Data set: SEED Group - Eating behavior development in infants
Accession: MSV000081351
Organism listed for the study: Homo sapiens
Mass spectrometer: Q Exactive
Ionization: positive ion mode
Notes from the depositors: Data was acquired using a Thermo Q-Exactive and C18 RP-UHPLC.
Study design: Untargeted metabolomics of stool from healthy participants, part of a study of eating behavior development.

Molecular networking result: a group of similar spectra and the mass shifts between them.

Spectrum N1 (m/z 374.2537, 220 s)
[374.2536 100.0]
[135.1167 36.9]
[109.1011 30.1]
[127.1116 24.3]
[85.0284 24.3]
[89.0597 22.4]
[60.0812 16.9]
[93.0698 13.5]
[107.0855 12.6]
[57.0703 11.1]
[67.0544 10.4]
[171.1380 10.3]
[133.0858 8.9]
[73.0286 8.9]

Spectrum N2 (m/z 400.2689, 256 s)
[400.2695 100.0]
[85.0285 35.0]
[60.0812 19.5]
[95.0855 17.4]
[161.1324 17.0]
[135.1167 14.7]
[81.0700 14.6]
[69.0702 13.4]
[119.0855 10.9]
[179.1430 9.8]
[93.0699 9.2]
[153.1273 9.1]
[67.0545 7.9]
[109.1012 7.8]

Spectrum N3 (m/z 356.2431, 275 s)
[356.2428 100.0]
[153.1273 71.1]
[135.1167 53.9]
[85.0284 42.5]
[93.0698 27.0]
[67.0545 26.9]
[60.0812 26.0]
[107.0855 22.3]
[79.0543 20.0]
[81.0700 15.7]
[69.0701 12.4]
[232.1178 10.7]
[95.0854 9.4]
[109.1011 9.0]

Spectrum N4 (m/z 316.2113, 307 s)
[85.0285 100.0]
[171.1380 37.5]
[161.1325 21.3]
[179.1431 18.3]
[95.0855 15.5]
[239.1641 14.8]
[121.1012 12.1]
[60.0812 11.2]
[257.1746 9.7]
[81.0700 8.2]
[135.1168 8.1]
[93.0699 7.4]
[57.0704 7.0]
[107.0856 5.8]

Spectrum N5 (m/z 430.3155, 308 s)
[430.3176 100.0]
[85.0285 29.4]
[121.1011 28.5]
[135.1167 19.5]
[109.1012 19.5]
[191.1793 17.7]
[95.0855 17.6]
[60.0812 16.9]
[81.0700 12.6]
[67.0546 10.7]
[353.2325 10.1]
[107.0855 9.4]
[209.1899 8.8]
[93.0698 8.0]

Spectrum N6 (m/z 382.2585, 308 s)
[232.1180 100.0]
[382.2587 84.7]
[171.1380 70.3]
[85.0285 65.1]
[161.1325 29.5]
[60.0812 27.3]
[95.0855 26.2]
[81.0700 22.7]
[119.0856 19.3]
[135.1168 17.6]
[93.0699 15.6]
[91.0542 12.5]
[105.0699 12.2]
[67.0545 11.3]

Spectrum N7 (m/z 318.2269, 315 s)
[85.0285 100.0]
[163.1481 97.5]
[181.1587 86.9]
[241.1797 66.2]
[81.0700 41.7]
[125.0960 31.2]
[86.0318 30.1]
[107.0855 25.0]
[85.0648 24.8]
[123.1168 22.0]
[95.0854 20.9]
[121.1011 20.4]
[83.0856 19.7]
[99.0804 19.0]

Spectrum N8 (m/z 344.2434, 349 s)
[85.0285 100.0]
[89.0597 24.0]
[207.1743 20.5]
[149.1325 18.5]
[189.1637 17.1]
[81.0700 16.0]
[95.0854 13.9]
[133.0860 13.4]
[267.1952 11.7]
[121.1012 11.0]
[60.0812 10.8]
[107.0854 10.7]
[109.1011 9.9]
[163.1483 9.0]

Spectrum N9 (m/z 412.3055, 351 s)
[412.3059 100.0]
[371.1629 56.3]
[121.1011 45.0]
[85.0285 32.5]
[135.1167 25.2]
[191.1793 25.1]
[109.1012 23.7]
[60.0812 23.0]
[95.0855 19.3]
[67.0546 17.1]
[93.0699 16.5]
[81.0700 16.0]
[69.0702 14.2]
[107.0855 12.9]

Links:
N5 - N9: 18.0100 (+H2O)
N5 - N2: 30.0466 (+C2H6)
N5 - N1: 56.0619 (+C4H8)
N2 - N3: 44.0258 (+C2H4O)
N2 - N4: 84.0576 (+C5H8O)
N2 - N6: 18.0104 (+H2O)
N8 - N4: 28.0321 (+C2H4)
N7 - N4: 2.0156 (+H2)

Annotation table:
N5: Fragments are those of a acylcarnitine. Mass fits CAR 16:1;O2, C23H43NO6, as [M+H]+.
N9: Assigned ions: 135.1167 C10H15+, 85.0285 C4H5O2+. CAR 16:2;O, C23H41NO5, [M+H]+; acylcarnitine by its class-specific fragments.
N2: Assigned ions: 161.1324 C12H17+, 135.1167 C10H15+, 95.0855 C7H11+, 85.0285 C4H5O2+, 81.0700 C6H9+, 60.0812 C3H10N+. Fragments are those of a acylcarnitine. Mass fits CAR 14:2;O2, C21H37NO6, as [M+H]+.
N1: [M+H]+ of CAR 12:1;O2, C19H35NO6 (rule-based lipid annotation).
N3: Peaks explained: 153.1273 C10H17O+, 135.1167 C10H15+. Level 3: CAR 12:2;O | C19H33NO5 | [M+H]+.
N4: Fragments are those of a acylcarnitine. Mass fits CAR 9:1;O, C16H29NO5, as [M+H]+.
N6: Fragment formulas: 232.1180 C10H18NO5+, 171.1380 C10H19O2+, 161.1325 C12H17+, 85.0285 C4H5O2+. Level 3: CAR 14:3;O | C21H35NO5 | [M+H]+.
N8: Fragments: 207.1743 C14H23O+, 189.1637 C14H21+, 149.1325 C11H17+, 95.0854 C7H11+, 85.0285 C4H5O2+, 81.0700 C6H9+. [M+H]+ of CAR 11:1;O, C18H33NO5 (rule-based lipid annotation).
N7: Lipid: CAR 9:0;O (C16H31NO5, [M+H]+). The places of the oxygens and of any double bond are not determined.
